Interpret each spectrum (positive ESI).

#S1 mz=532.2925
126.0248;50 199.1488;26(C15H19+) 208.0655;50 209.1348;20(C13H21S+) 211.1496;23(C13H23S+) 225.1641;38(C17H21+) 227.1449;41(C13H23OS+) 241.1582;25(C17H21O+) 243.1751;26(C17H23O+) 317.2268;39 333.2206;33(C24H29O+ loss of C2H17NO7S) 335.2357;100(C24H31O+ loss of C2H15NO7S) 336.2381;29 351.2289;52(C24H31O2+ loss of C2H15NO6S) 353.2474;34(C24H33O2+ loss of C2H13NO6S) 460.2500;58(C26H38NO4S+ loss of H8O4) 476.2397;23(C23H40O8S+•) 478.2589;31
ID: Likely formula C26H45NO8S ([M+H]+, ion C26H46NO8S+). Class: Steroids and steroid derivatives. (p = 0.94). Eluted at 229 s.
Ranked candidates for C26H45NO8S [M+H]+: 0.04 CC(CCC(=O)NCCS(=O)(=O)O)C1CCC2(O)C3C(O)CC4CC(O)CC(O)C4(C)C3CCC12C; 0.03 CC(CCC(=O)NCCS(=O)(=O)O)C1CCC2C3C(O)C(O)C4CC(O)CCC4(C)C3CC(O)C12C (in silico); 0.03 CC(CCC(=O)NCCS(=O)(=O)O)C1CCC2C3C(O)CC4CC(O)CC(O)C4(C)C3CC(O)C12C (in silico); 0.90 other

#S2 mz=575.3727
126.0240;14(C5H6N2S+•) 145.1041;14(C8H17S+) 159.1172;9(C12H15+) 213.1663;10(C13H25S+) 227.1797;8(C17H23+) 236.0609;12 250.1102;11(C10H20NO4S+) 253.1965;12 321.2522;9(C19H33N2O2+) 379.3003;38 380.3050;12 502.2991;22 504.3151;100(C29H46NO4S+ loss of H9NO3) 505.3173;24 506.3099;14(C25H48NO7S+ loss of C4H7N) 520.3064;9 522.3248;19(C29H48NO5S+ loss of 2 H2O + NH3) 542.2875;18
ID: Likely formula C29H51NO7S ([M+NH4]+, ion C29H55N2O7S+). (p = 0.95). Eluted at 295 s.
Ranked candidates for C29H51NO7S [M+NH4]+: 0.47 CC(CCCC(C)C1CCC2C3C(O)CC4CC(O)CCC4(C)C3CC(O)C12C)C(=O)NCCS(=O)(=O)O; 0.53 other

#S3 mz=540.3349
126.0254;28 145.1030;24 147.1194;16(C8H19S+) 159.1189;29(C9H19S+) 184.0750;21(C12H10NO+) 199.1503;22(C12H23S+) 213.1645;24(C16H21+) 227.1819;23(C14H27S+) 241.1974;23(C15H29S+) 250.1126;34 253.1953;32(C19H25+) 255.2102;25(C19H27+) 281.2254;15(C21H29+) 379.3011;60 380.2996;22 504.3135;100(C29H46NO4S+ loss of 2 H2O) 505.3152;33 506.3134;12
ID: The ion is C29H50NO6S+. (p = 0.99). Eluted at 293 s.

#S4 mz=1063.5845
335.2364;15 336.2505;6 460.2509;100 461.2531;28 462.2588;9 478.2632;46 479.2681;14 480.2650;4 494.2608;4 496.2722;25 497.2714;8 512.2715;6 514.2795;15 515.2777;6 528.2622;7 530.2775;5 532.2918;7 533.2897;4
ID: The ion is C52H91N2O16S2+. Class: Steroids and steroid derivatives. (p = 0.94). Eluted at 213 s.

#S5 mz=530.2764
126.0243;44 208.0648;53(C7H14NO4S+) 225.1252;19 243.1383;19(C16H19O2+) 305.2271;34 323.2365;61(C23H31O+) 333.2189;52(C24H29O+ loss of C2H15NO7S) 334.2250;20 335.2359;20(C24H31O+ loss of C2H13NO7S) 351.2297;72(C24H31O2+ loss of C2H13NO6S) 352.2343;22 369.2401;25(C24H33O3+ loss of C2H11NO5S) 458.2355;27(C26H36NO4S+ loss of H8O4) 476.2438;39(C26H38NO5S+ loss of 3 H2O) 494.2564;65(C26H40NO6S+ loss of 2 H2O) 495.2603;19 512.2659;100(C26H42NO7S+ loss of H2O) 513.2699;40
ID: Likely formula C26H43NO8S ([M+H]+, ion C26H44NO8S+). (p = 0.92). Eluted at 218 s.
Ranked candidates for C26H43NO8S [M+H]+: 0.10 CC(C=CC(=O)NCCS(=O)(=O)O)C1CCC2C3C(O)C(O)C4CC(O)CCC4(C)C3CC(O)C12C; 0.90 other

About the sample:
Source given for the study: animalia
Acquired on: maXis
Preparation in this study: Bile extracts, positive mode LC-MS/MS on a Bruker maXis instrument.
Material: bile
Method: positive mode LC-MS/MS, maXis
Project: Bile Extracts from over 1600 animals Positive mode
Tags: Bile Acids, Animals, Bile Salts
